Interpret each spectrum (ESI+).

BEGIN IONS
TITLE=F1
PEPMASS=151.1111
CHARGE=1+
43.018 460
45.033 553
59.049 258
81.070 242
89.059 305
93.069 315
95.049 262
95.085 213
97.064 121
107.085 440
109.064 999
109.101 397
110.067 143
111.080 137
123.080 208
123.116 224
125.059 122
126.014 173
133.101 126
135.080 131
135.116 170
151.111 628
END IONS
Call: Fragments: 109.064 C7H9O+, 45.033 C2H5O+. Composition C10H15O+; not identified further. Observed at 490 s.

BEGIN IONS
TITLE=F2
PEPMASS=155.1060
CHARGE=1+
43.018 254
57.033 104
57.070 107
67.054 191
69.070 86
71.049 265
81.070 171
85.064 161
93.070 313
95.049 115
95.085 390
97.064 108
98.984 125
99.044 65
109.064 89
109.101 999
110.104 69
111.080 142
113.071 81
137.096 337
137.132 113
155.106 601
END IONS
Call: Assigned ions: 137.096 C9H13O+, 109.101 C8H13+, 95.085 C7H11+, 93.070 C7H9+. Composition C9H15O2+; not identified further. Observed at 490 s.

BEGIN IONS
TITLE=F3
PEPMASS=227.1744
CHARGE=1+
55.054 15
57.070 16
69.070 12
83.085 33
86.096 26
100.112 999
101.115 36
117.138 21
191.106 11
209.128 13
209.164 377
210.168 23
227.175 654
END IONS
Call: Main product ions: 209.164 C12H21N2O+, 100.112 C6H14N+. Composition C12H23N2O2+; not identified further. Observed at 492 s.

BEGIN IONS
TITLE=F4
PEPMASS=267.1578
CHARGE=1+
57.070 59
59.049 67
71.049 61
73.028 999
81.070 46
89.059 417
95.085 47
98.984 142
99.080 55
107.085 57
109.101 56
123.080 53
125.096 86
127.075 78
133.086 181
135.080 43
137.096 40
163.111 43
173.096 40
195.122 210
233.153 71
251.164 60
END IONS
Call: C15H23O4+; most likely C15H22O4 as [M+H]+. No structure assigned. Observed at 488 s.

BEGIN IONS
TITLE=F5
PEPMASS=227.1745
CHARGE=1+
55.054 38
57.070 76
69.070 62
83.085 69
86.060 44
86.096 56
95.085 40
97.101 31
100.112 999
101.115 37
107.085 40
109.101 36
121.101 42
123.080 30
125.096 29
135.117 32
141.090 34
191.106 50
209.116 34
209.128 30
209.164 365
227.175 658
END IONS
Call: Fragment formulas: 209.164 C12H21N2O+, 100.112 C6H14N+, 83.085 C6H11+, 57.070 C4H9+. Composition C12H23N2O2+; not identified further. Observed at 490 s.

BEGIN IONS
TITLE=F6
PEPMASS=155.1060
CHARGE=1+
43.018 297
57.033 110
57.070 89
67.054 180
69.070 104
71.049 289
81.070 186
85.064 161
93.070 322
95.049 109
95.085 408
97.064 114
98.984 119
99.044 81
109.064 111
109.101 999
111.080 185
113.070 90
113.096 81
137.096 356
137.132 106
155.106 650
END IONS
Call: Fragment formulas: 109.101 C8H13+, 95.085 C7H11+. Composition C9H15O2+; not identified further. Observed at 491 s.

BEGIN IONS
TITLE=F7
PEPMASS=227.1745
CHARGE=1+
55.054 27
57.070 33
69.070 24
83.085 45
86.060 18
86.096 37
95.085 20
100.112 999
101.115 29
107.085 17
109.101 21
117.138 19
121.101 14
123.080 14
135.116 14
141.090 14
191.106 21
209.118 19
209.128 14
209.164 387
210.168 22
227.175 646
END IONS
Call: Peaks explained: 209.164 C12H21N2O+, 100.112 C6H14N+, 83.085 C6H11+. Composition C12H23N2O2+; not identified further. Observed at 491 s.

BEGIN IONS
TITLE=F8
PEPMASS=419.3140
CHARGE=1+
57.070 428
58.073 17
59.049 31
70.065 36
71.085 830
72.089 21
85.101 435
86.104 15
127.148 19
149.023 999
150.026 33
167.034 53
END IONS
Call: Main product ions: 149.023 C8H5O3+, 85.101 C6H13+, 71.085 C5H11+. The ion is best explained as C26H43O4+. Observed at 488 s.

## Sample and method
Sample origin: Archangium primigenium
MS platform: Orbitrap Fusion
Run details: method: Orbitrap Fusion
Title: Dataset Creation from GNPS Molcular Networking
